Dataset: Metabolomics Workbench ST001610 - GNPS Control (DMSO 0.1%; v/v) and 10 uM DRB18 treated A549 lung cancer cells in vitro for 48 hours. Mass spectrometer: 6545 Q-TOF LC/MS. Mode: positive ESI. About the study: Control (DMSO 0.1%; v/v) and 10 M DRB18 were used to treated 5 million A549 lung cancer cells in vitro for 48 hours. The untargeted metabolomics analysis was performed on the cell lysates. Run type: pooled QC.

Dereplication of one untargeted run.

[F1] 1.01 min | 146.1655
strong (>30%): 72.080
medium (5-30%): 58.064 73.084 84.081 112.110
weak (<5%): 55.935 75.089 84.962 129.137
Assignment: [M+H]+ of spermidine (C7H19N3); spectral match. NCCCCNCCCN. Class: Organonitrogen compounds.
Peak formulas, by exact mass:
- m/z 72.080 C4H10N+ (piece *CCCCN)
- m/z 58.064 C3H8N+

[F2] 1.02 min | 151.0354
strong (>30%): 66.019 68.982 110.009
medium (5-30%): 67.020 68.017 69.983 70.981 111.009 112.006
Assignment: Unknown.

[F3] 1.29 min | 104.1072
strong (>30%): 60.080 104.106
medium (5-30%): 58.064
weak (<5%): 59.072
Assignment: [M]+ of C5H14NO: Choline, C[N+](C)(C)CCO.
Ranked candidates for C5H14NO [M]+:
- 0.93 Choline, C[N+](C)(C)CCO
- 0.07 not listed
Peak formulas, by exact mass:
- m/z 104.106 C5H14NO+ (precursor)
- m/z 60.080 C3H10N+ protonated trimethylamine
- m/z 58.064 C3H8N+ dimethyliminium

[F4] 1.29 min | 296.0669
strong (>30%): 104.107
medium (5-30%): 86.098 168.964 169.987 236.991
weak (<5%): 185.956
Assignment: No annotation.

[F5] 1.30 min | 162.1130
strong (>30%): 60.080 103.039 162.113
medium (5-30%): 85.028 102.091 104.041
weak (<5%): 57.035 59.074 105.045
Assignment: Composition C7H16NO3+; not identified further.
Peak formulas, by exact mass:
- m/z 162.113 C7H16NO3+ (precursor)
- m/z 103.039 C4H7O3+
- m/z 102.091 C5H12NO+
- m/z 85.028 C4H5O2+
- m/z 60.080 C3H10N+
- m/z 57.035 C3H5O+

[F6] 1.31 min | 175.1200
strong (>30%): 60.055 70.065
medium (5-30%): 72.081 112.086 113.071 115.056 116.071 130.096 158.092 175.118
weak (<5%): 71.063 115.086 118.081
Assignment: Putatively Arginine (C6H14N4O2, [M+H]+): N=C(N)NCCCC(N)C(=O)O Regioisomers cannot be ruled out by MS2. Class: Organic acids and derivatives / Carboxylic acids and derivatives.
Peak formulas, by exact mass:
- m/z 175.118 C6H15N4O2+ (precursor)
- m/z 158.092 C6H12N3O2+
- m/z 116.071 C5H10NO2+ (piece *CCCC(N)C(=O)O)
- m/z 72.081 C4H10N+
- m/z 70.065 C4H8N+

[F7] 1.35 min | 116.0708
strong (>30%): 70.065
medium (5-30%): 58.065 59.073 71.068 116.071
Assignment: Composition C5H10NO2+; not identified further. Likely class: Carboxylic acids and derivatives. May be an in-source fragment.
Peak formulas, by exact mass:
- m/z 116.071 C5H10NO2+ (precursor)
- m/z 70.065 C4H8N+
- m/z 58.065 C3H8N+

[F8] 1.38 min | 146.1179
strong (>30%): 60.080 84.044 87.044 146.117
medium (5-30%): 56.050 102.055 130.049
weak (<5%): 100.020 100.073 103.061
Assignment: Composition C7H16NO2+; not identified further.
Peak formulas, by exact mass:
- m/z 146.117 C7H16NO2+ (precursor)
- m/z 102.055 C4H8NO2+
- m/z 87.044 C4H7O2+
- m/z 84.044 C4H6NO+
- m/z 60.080 C3H10N+
- m/z 56.050 C3H6N+

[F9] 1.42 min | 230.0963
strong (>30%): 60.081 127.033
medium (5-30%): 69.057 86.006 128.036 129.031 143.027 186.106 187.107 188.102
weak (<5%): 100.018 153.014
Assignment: C9H16N3O2S, seen as [M]+. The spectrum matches Ergothioneine, C[N+](C)(C)C(Cc1c[nH]c(=S)[nH]1)C(=O)O (MSI level 2). Belongs to Organic acids and derivatives / Carboxylic acids and derivatives.
Peak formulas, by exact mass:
- m/z 186.106 C8H16N3S+
- m/z 143.027 C5H7N2OS+
- m/z 127.033 C5H7N2S+
- m/z 86.006 C3H4NS+
- m/z 60.081 C3H10N+ protonated trimethylamine

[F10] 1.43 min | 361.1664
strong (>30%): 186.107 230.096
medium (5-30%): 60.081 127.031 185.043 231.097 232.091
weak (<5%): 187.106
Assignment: Unassigned.

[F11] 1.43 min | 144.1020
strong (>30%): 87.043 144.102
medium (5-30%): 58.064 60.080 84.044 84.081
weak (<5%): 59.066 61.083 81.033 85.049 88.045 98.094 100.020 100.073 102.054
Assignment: Composition C7H14NO2+; not identified further.
Ranked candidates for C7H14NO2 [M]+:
- 0.10 2-(1-methylaziridin-1-ium-1-yl)ethyl acetate, CC(=O)OCC[N+]1(C)CC1
- 0.04 2-acetyloxyethenyl(trimethyl)azanium, CC(=O)OC=C[N+](C)(C)C
- 0.86 not listed
Peak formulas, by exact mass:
- m/z 144.102 C7H14NO2+ (precursor)
- m/z 102.054 C4H8NO2+
- m/z 87.043 C4H7O2+
- m/z 84.081 C5H10N+
- m/z 84.044 C4H6NO+
- m/z 81.033 C5H5O+
- m/z 60.080 C3H10N+

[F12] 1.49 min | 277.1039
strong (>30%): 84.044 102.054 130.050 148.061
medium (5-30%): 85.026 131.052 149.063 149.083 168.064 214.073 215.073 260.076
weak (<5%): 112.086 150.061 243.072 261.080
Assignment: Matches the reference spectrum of .gamma.-Glutamyl-L-glutamic Acid. Formula C10H16N2O7, ion [M+H]+, structure NC(CCC(=O)NC(CCC(=O)O)C(=O)O)C(=O)O. (Carboxylic acids and derivatives).
Peak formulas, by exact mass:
- m/z 260.076 C10H14NO7+
- m/z 148.061 C5H10NO4+ (piece *NC(CCC(=O)O)C(=O)O)
- m/z 130.050 C5H8NO3+ (piece *C(=O)CCC(N)C(=O)O)
- m/z 102.054 C4H8NO2+ (piece *CCC(N)C(=O)O)
- m/z 84.044 C4H6NO+

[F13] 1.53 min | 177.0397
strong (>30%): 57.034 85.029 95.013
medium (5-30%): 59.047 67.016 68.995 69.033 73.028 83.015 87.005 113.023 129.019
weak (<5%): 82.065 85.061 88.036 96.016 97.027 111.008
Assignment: Ascorbic acid, C6H8O6, [M+H]+, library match (level 2). SMILES O=C1OC(C(O)CO)C(O)=C1O The isomer OCC(O)c1oc(O)c(O)c1O fits about as well.
Peak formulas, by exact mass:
- m/z 129.019 C5H5O4+
- m/z 113.023 C5H5O3+
- m/z 111.008 C5H3O3+
- m/z 95.013 C5H3O2+
- m/z 85.029 C4H5O2+
- m/z 73.028 C3H5O2+
- m/z 69.033 C4H5O+
- m/z 57.034 C3H5O+

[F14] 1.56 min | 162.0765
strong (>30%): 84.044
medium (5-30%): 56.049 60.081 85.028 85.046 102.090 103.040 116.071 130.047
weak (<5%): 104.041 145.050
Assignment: C6H11NO4, [M+H]+: Glutamic acid gamma methyl ester or an isomer (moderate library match). COC(=O)CCC(N)C(=O)O.
Peak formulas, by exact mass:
- m/z 145.050 C6H9O4+
- m/z 116.071 C5H10NO2+
- m/z 103.040 C4H7O3+
- m/z 85.028 C4H5O2+
- m/z 84.044 C4H6NO+
- m/z 56.049 C3H6N+

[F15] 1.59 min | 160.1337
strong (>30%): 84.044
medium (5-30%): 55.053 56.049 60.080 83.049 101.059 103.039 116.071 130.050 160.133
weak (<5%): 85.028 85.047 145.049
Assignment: Composition C8H18NO2+; not identified further.
Peak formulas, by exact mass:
- m/z 160.133 C8H18NO2+ (precursor)
- m/z 116.071 C5H10NO2+
- m/z 101.059 C5H9O2+
- m/z 84.044 C4H6NO+
- m/z 83.049 C5H7O+
- m/z 60.080 C3H10N+
- m/z 56.049 C3H6N+
- m/z 55.053 C4H7+

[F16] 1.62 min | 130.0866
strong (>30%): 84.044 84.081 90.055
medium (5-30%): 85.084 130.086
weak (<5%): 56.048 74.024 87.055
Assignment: Likely formula C6H11NO2 ([M+H]+, ion C6H12NO2+). Likely class: Carboxylic acids and derivatives.
Ranked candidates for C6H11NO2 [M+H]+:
- 0.18 Pipecolic acid, O=C(O)C1CCCCN1
- 0.03 2-imino-3-methylpentanoic acid, CCC(C)C(=N)C(=O)O
- 0.03 2-iminohexanoic acid, CCCCC(=N)C(=O)O
- 0.76 not listed
Peak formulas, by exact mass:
- m/z 130.086 C6H12NO2+ (precursor)
- m/z 90.055 C3H8NO2+
- m/z 84.081 C5H10N+
- m/z 84.044 C4H6NO+
- m/z 74.024 C2H4NO2+
- m/z 56.048 C3H6N+

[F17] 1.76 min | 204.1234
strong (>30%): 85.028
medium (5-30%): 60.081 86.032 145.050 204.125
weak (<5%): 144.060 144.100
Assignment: Putatively Acetylcarnitine (C9H18NO4, [M]+): CC(=O)OC(CC(=O)O)C[N+](C)(C)C Lipid shorthand: CAR 2:0.
Peak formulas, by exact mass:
- m/z 204.125 C9H18NO4+ (precursor)
- m/z 145.050 C6H9O4+ (piece *CC(CC(=O)O)OC(C)=O)
- m/z 85.028 C4H5O2+ acylcarnitine marker
- m/z 60.081 C3H10N+ protonated trimethylamine

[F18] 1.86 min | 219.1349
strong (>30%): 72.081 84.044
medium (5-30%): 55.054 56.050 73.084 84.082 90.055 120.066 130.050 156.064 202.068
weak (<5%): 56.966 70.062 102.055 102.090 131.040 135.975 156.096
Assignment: Likely formula C9H18N2O4 ([M+H]+, ion C9H19N2O4+).
Ranked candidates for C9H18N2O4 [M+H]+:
- 0.25 valylthreonine, CC(C)C(N)C(=O)NC(C(=O)O)C(C)O
- 0.75 not listed
Peak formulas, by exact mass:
- m/z 130.050 C5H8NO3+
- m/z 120.066 C4H10NO3+
- m/z 102.055 C4H8NO2+
- m/z 90.055 C3H8NO2+
- m/z 84.082 C5H10N+
- m/z 84.044 C4H6NO+
- m/z 72.081 C4H10N+
- m/z 56.050 C3H6N+
- m/z 55.054 C4H7+

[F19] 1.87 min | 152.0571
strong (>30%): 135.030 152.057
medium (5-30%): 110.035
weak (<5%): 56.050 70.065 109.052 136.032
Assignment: Composition C5H6N5O+; not identified further.
Peak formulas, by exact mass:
- m/z 152.057 C5H6N5O+ (precursor)
- m/z 135.030 C5H3N4O+
- m/z 110.035 C4H4N3O+

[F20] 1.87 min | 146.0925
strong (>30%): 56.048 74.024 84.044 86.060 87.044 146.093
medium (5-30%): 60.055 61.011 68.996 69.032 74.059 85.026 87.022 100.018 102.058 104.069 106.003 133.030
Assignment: Likely formula C5H11N3O2 ([M+H]+, ion C5H12N3O2+). Likely class: Carboxylic acids and derivatives.
Ranked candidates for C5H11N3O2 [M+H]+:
- 0.38 4-guanidinobutanoic acid, NC(N)=NCCCC(=O)O
- 0.03 4-(hydrazinylmethylideneamino)butanoic acid, NN=CNCCCC(=O)O
- 0.59 not listed
Peak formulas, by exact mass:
- m/z 146.093 C5H12N3O2+ (precursor)
- m/z 87.044 C4H7O2+
- m/z 86.060 C4H8NO+
- m/z 84.044 C4H6NO+
- m/z 74.059 C3H8NO+
- m/z 74.024 C2H4NO2+

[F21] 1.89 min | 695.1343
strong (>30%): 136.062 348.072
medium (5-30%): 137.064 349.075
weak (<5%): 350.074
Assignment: Composition C20H29N10O14P2+; not identified further. Likely class: Purine nucleotides.
Peak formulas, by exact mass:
- m/z 136.062 C5H6N5+

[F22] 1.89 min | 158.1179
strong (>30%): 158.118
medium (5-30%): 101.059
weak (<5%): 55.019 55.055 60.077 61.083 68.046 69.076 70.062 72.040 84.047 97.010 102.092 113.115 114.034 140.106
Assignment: Composition C8H16NO2+; not identified further.
Peak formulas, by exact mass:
- m/z 158.118 C8H16NO2+ (precursor)
- m/z 102.092 C5H12NO+
- m/z 101.059 C5H9O2+
- m/z 55.055 C4H7+
- m/z 55.019 C3H3O+

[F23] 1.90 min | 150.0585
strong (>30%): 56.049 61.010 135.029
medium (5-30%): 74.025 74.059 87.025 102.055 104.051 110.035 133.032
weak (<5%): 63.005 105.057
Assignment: [M+H]+ of C5H11NO2S: Methionine, CSCCC(N)C(=O)O. Likely class: Carboxylic acids and derivatives.
Ranked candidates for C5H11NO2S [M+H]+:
- 0.94 Methionine, CSCCC(N)C(=O)O
- 0.06 not listed
Peak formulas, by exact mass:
- m/z 133.032 C5H9O2S+
- m/z 102.055 C4H8NO2+
- m/z 87.025 C4H7S+
- m/z 74.059 C3H8NO+
- m/z 61.010 C2H5S+
- m/z 56.049 C3H6N+

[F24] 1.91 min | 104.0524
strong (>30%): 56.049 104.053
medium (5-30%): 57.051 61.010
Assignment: Composition C4H10NS+; not identified further. May be an in-source fragment.
Peak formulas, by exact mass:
- m/z 104.053 C4H10NS+ (precursor)
- m/z 61.010 C2H5S+
- m/z 56.049 C3H6N+

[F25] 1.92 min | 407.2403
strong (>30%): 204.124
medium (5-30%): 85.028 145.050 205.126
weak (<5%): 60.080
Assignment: Composition C18H35N2O8+; not identified further.
Peak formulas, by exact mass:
- m/z 204.124 C9H18NO4+
- m/z 145.050 C6H9O4+
- m/z 85.028 C4H5O2+
- m/z 60.080 C3H10N+

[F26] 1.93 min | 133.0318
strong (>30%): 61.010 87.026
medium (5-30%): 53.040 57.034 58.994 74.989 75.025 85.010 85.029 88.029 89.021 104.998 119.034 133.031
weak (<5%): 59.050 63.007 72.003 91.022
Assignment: Likely formula C5H8O2S ([M+H]+, ion C5H9O2S+).
Ranked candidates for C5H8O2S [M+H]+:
- 0.42 3-methylsulfanyloxolan-2-one, CSC1CCOC1=O
- 0.58 not listed
Peak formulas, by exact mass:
- m/z 133.031 C5H9O2S+ (precursor)
- m/z 91.022 C3H7OS+
- m/z 87.026 C4H7S+
- m/z 85.029 C4H5O2+
- m/z 85.010 C4H5S+
- m/z 75.025 C3H7S+
- m/z 61.010 C2H5S+
- m/z 58.994 C2H3S+
- m/z 57.034 C3H5O+

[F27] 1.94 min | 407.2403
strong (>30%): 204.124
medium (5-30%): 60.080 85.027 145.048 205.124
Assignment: Not annotated.

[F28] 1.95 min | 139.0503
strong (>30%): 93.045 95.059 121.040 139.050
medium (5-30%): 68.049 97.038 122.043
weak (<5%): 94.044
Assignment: Urocanic acid, C6H6N2O2, [M+H]+, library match (level 2). SMILES O=C(O)C=Cc1cnc[nH]1. Compound class: Azoles.
Peak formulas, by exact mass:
- m/z 139.050 C6H7N2O2+ (precursor)
- m/z 121.040 C6H5N2O+
- m/z 95.059 C5H7N2+
- m/z 93.045 C5H5N2+

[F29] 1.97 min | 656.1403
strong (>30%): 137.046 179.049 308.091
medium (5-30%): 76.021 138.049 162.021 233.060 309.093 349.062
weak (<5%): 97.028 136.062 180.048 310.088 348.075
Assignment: No annotation.
